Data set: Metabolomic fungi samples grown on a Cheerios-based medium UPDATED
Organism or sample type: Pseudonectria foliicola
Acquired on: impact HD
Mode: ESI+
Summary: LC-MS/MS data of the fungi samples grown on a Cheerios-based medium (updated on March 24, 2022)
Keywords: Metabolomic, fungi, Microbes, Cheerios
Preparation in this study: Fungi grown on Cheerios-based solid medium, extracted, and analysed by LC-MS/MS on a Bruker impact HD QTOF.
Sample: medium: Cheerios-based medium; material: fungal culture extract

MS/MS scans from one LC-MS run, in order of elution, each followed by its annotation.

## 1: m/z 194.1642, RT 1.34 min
(126.114 1000) (125.106 843) [C7H13N2+] (111.090 626) [C6H11N2+] (194.164 211) [C11H20N3+ (precursor)] (80.050 139) [C5H6N+] (108.044 93) (94.064 84) [C6H8N+] (136.039 76) (112.093 67) (133.050 65)
(117.066 50) (108.087 48) (118.062 43) (110.059 42)
Result: Ion formula C11H20N3+; adduct and structure open. Estimated probability 0.99.

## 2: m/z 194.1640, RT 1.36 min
(126.114 1000) (111.090 910) [C6H11N2+] (125.105 682) [C7H13N2+] (194.165 179) [C11H20N3+ (precursor)] (108.042 103) (94.063 90) (105.070 73) [C8H9+] (108.077 71) (127.117 70) (80.051 69)
(109.050 48) (136.033 48) (98.081 41) (112.092 35) (109.077 30) (146.055 30)
Result: Ion formula C11H20N3+; adduct and structure open. Estimated probability 0.99.

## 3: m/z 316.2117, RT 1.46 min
(216.122 1000) [C10H18NO4+] (159.064 472) [C7H11O4+] (316.213 364) [C16H30NO5+ (precursor)] (115.038 251) [C5H7O3+] (99.043 211) [C5H7O2+] (105.035 172) (102.090 142) [C5H12NO+] (123.115 141) (217.126 106) (149.060 99)
(81.070 95) [C6H9+] (176.090 83) [C7H14NO4+] (95.086 57) [C7H11+] (144.066 56) (85.060 47) (109.098 45) (133.096 42) (202.103 42)
Result: C16H30NO5+; most likely C16H29NO5 as [M+H]+. No structure assigned. Estimated probability 0.96.
Chance of each structure for C16H29NO5 [M+H]+: COC(=O)CCC(=O)OCCN1C(C)(C)CC(O)CC1(C)C, p=62%; C=C(CC(=O)OC)OOCCN1C(C)(C)CC(O)CC1(C)C, p=6%; COC(=O)CCC(=O)OCCN1C(C)(C)CCC(O)C1(C)C, p=3%; something else, p=29%

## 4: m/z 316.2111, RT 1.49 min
(216.123 1000) [C10H18NO4+] (159.064 675) [C7H11O4+] (316.211 505) [C16H30NO5+ (precursor)] (115.037 199) [C5H7O3+] (176.091 196) [C7H14NO4+] (102.089 181) (99.044 146) [C5H7O2+] (149.057 138) (105.033 136) [C7H5O+] (123.079 87) [C8H11O+]
(217.126 79) (84.080 74) [C5H10N+] (144.066 73) (126.053 67) (177.096 64) (123.116 57) [C9H15+] (81.070 45) [C6H9+] (219.130 41) (124.081 40) (161.096 38)
(107.084 38)
Result: C16H30NO5+; most likely C16H29NO5 as [M+H]+. No structure assigned. Estimated probability 0.96.
Chance of each structure for C16H29NO5 [M+H]+: COC(=O)CCC(=O)OCCN1C(C)(C)CC(O)CC1(C)C, p=62%; C=C(CC(=O)OC)OOCCN1C(C)(C)CC(O)CC1(C)C, p=6%; COC(=O)CCC(=O)OCCN1C(C)(C)CCC(O)C1(C)C, p=3%; something else, p=29%

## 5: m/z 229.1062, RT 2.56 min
(157.048 1000) [C7H9O4+] (193.088 224) (151.073 178) [C9H11O2+] (83.049 175) [C5H7O+] (123.081 129) (158.053 105) (93.068 100) [C7H9+] (182.055 98) (229.104 94) [C11H17O5+ (precursor)] (121.102 82)
(139.038 77) [C7H7O3+] (137.056 72) (68.997 66) [C3HO2+] (111.076 66) (149.094 59) (83.015 57) (154.059 55) (81.069 54) [C6H9+] (179.070 54) [C10H11O3+] (167.033 54) [C8H7O4+]
(137.096 52) [C9H13O+] (109.064 50) [C7H9O+] (169.080 47) (105.069 46) [C8H9+] (91.052 46) (95.011 46) (107.085 41) [C8H11+] (136.048 40) (123.006 39) (155.068 39)
(115.051 38) (87.007 38) (133.060 36) (152.082 36)
Result: C11H17O5+; most likely C11H16O5 as [M+H]+. No structure assigned. Estimated probability 0.96.
Chance of each structure for C11H16O5 [M+H]+: CCC(C)(O)c1oc(=O)cc(OC)c1CO (in silico), p=15%; something else, p=85%

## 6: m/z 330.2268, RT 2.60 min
(116.105 1000) [C6H14NO+] (123.116 276) [C9H15+] (81.070 147) [C6H9+] (115.036 115) (142.121 89) [C8H16NO+] (330.230 89) (84.079 54) (127.075 45) [C7H11O2+] (117.107 43) (179.104 39)
(95.084 38) (147.000 38)
Result: C17H32NO5+; most likely C17H31NO5 as [M+H]+. No structure assigned. Estimated probability 0.95.
Chance of each structure for C17H31NO5 [M+H]+: COCCN1C(C)(C)CC(OC(=O)CCCC(=O)O)CC1(C)C (in silico), p=9%; COCCN1C(C)(C)CC(OC(=O)CCC(=O)OC)CC1(C)C (in silico), p=6%; something else, p=85%

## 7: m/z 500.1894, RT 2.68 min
(150.090 1000) [C9H12NO+] (136.060 883) (192.101 370) [C11H14NO2+] (365.134 280) (121.064 219) [C8H9O+] (347.124 191) (151.093 120) (319.129 116) (202.085 94) [C12H12NO2+] (261.122 85) [C14H17N2O3+]
(137.062 67) (323.123 62) (366.136 61) (193.102 59) (306.098 51) (260.092 46) (305.114 45) (348.127 42) (281.099 35) (277.118 29)
(174.039 28) (122.066 26) (220.095 25) (118.063 23) (320.134 22) (199.075 22)
Result: C22H26N7O7+; most likely C22H25N7O7 as [M+H]+. No structure assigned. Estimated probability 0.99.
Chance of each structure for C22H25N7O7 [M+H]+: COc1ccc(CC(NC(C)=O)C(=O)NC2C(C(=O)O)OC(n3cnc4c(N)ncnc43)C2O)cc1 (in silico), p=18%; something else, p=82%

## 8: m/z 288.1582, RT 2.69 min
(288.158 1000) [C17H22NO3+ (precursor)] (216.101 445) [C13H14NO2+] (260.128 319) [C15H18NO3+] (244.131 222) [C15H18NO2+] (217.104 109) (261.129 91) (215.091 89) [C13H13NO2+•] (214.082 86) (136.060 77) (245.137 60)
(200.069 50) [C12H10NO2+] (169.083 49) (99.043 45) [C5H7O2+] (121.066 43) (202.087 40) (201.074 40) (259.117 39) (160.107 35) (220.985 35) (123.114 35)
(229.109 30) (113.058 29) [C6H9O2+] (186.095 29) (135.078 27) (151.074 25) [C9H11O2+] (244.095 25) [C14H14NO3+] (121.098 24)
Result: Ion formula C17H22NO3+; adduct and structure open. Estimated probability 1.00.

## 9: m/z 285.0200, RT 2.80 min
(108.043 1000) [C6H6NO+] (156.010 768) [C6H6NO2S+] (92.048 683) [C6H6N+] (130.015 110) [C4H5ClN3+] (109.046 50) (110.058 45) [C6H8NO+] (120.054 39) [C6H6N3+] (157.015 37) (216.101 31) (93.053 31)
(244.133 30) (158.006 27) (132.012 22) (65.038 22) [C5H5+] (80.050 21) [C5H6N+]
Result: Sulfachloropyridazine, C10H9ClN4O2S, [M+H]+, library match (level 2). SMILES Nc1ccc(S(=O)(=O)Nc2ccc(Cl)nn2)cc1

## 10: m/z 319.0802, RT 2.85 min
(151.038 1000) [C8H7O3+] (167.032 511) [C8H7O4+] (259.060 155) [C14H11O5+] (203.069 147) [C12H11O3+] (283.060 143) (255.063 117) [C15H11O4+] (301.069 109) [C16H13O6+] (152.040 108) (231.065 105) [C13H11O4+] (177.017 104) [C9H5O4+]
(121.028 94) [C7H5O2+] (219.026 87) [C11H7O5+] (125.059 82) [C7H9O2+] (168.037 70) (213.054 56) [C13H9O3+] (163.072 46) (191.069 46) [C11H11O3+] (123.040 45) (227.066 43) (150.089 39)
(195.027 39) (284.063 38) (217.049 36) (177.090 35) (111.041 34) (235.060 32) (193.045 29) (273.075 27) (261.145 26) (204.074 25)
(232.068 25) (160.048 25) (261.038 25) (188.075 24) (239.080 24) (179.068 23)
Result: C16H15O7+; most likely C16H14O7 as [M+H]+. No structure assigned. Estimated probability 0.97.
Chance of each structure for C16H14O7 [M+H]+: Octoketide 4b, Cc1cc(O)cc2c1C(=O)CC(O)(Cc1cc(=O)cc(O)o1)O2, p=29%; Cc1cc(O)cc(O)c1C(=O)Cc1cc(O)cc(O)c1C(=O)O (in silico), p=7%; something else, p=64%

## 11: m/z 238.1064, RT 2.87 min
(150.090 1000) [C9H12NO+] (137.058 397) [C8H9O2+] (118.064 209) [C8H8N+] (121.063 147) [C8H9O+] (152.070 138) [C8H10NO2+] (133.064 106) [C9H9O+] (109.063 94) [C7H9O+] (179.069 93) [C10H11O3+] (151.093 85) (135.067 80)
(124.074 50) (139.061 47) (119.072 46) (161.059 38) (91.053 37) (122.062 36) (123.076 35) (138.059 33) (124.037 25) (105.068 23)
(154.084 23) (153.076 22) (93.056 21)
Result: C12H16NO4+; most likely C12H15NO4 as [M+H]+. No structure assigned. Estimated probability 0.97.
Chance of each structure for C12H15NO4 [M+H]+: N-Acetyl-O-methyltyrosine, COc1ccc(CC(NC(C)=O)C(=O)O)cc1, p=30%; something else, p=70%

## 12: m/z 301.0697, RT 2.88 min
(189.053 1000) [C11H9O3+] (217.048 810) [C12H9O4+] (190.057 126) (218.052 85) (243.027 30) (283.059 30) (241.048 23)
Result: Ion formula C16H13O6+; adduct and structure open. Estimated probability 1.00.

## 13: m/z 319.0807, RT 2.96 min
(259.060 1000) [C14H11O5+] (191.069 836) [C11H11O3+] (151.038 601) [C8H7O3+] (127.038 181) [C6H7O3+] (260.063 142) (192.071 111) (111.008 110) [C5H3O3+] (217.048 98) [C12H9O4+] (163.072 82) (161.057 80)
(123.077 73) (193.049 71) [C10H9O4+] (68.996 63) [C3HO2+] (153.016 60) [C7H5O4+] (179.071 57) (125.060 52) (190.061 50) (262.140 46) (283.063 45) (152.044 42)
(138.053 41) (272.065 38) (109.063 37) (109.027 34) (111.042 33) (225.112 32) (121.099 32) (259.132 31) (261.066 30) (111.078 30)
(124.077 30) (160.072 29) (180.070 29) (187.109 29) (151.072 28) (189.080 28)
Result: [M+H]+ of C16H14O7. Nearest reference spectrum Octoketide 4b, Cc1cc(O)cc2c1C(=O)CC(O)(Cc1cc(=O)cc(O)o1)O2; the fit is partial, so an isomer is as likely.

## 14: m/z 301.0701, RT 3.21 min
(233.080 1000) (191.069 726) (301.071 224) [C16H13O6+ (precursor)] (215.069 212) [C13H11O3+] (259.060 128) (234.084 107) (173.059 101) [C11H9O2+] (217.049 98) [C12H9O4+] (187.075 84) [C12H11O2+] (192.073 78)
(176.046 75) (163.074 63) (197.059 55) [C13H9O2+] (190.061 44) (216.071 33) (203.069 29) (258.051 23) (145.064 21)
Result: Ion formula C16H13O6+; adduct and structure open. Estimated probability 1.00.

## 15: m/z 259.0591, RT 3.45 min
(217.048 1000) [C12H9O4+] (161.058 241) [C10H9O2+] (259.059 218) [C14H11O5+ (precursor)] (218.052 100) (175.074 83) [C11H11O2+] (185.059 52) [C12H9O2+] (171.042 49) [C11H7O2+] (203.069 48) [C12H11O3+] (189.053 48) [C11H9O3+] (143.048 41) [C10H7O+]
(191.069 33) (115.053 26) (160.051 25) (190.085 25) (162.061 24) (145.062 23) (231.065 20)
Result: Ion formula C14H11O5+; adduct and structure open. Estimated probability 1.00.

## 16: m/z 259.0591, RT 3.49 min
(217.048 1000) [C12H9O4+] (161.058 254) [C10H9O2+] (259.060 230) [C14H11O5+ (precursor)] (218.052 104) (175.074 74) [C11H11O2+] (185.059 53) [C12H9O2+] (171.043 52) [C11H7O2+] (203.068 39) (143.047 36) (189.054 35)
(191.069 24) (145.064 22) (162.061 22)
Result: Ion formula C14H11O5+; adduct and structure open. Estimated probability 1.00.

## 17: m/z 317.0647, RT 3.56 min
(285.039 1000) [C15H9O6+] (286.041 141) (258.050 110) [C14H10O5+•] (273.074 100) [C15H13O5+] (195.029 75) [C9H7O5+] (229.045 53) (105.030 40) (300.027 39) (149.061 36) (101.060 30)
(274.078 30) (97.063 30) (173.061 28) (228.041 27) (287.047 24) (230.054 21) (150.060 20)
Result: Ion formula C16H13O7+; adduct and structure open. Estimated probability 0.96.

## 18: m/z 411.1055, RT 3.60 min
(309.036 1000) (337.031 516) [C16H10NaO7+] (326.039 409) (310.039 217) (409.109 140) (408.105 118) (163.072 111) [C8H12NaO2+] (338.033 110) (348.088 104) (123.043 96)
(349.088 84) (179.063 76) (209.076 76) [C9H14NaO4+] (311.041 61) (409.196 59) (237.113 57) (151.039 55) [C8H7O3+] (351.042 55) (327.039 54) (265.103 52)
(101.058 49) (123.076 48) [C6H12NaO+] (183.075 46) (133.099 45) [C10H13+] (165.046 45) (350.073 44) (93.068 43) (251.089 42) [C13H15O5+] (137.098 40) (159.114 39)
(223.087 39) (281.145 39) (295.115 39) (195.112 38) (296.026 38) (193.086 36)
Result: C20H20NaO8+; most likely C20H20O8 as [M+Na]+. No structure assigned. This ion alone may not settle the call. Estimated probability 0.91.
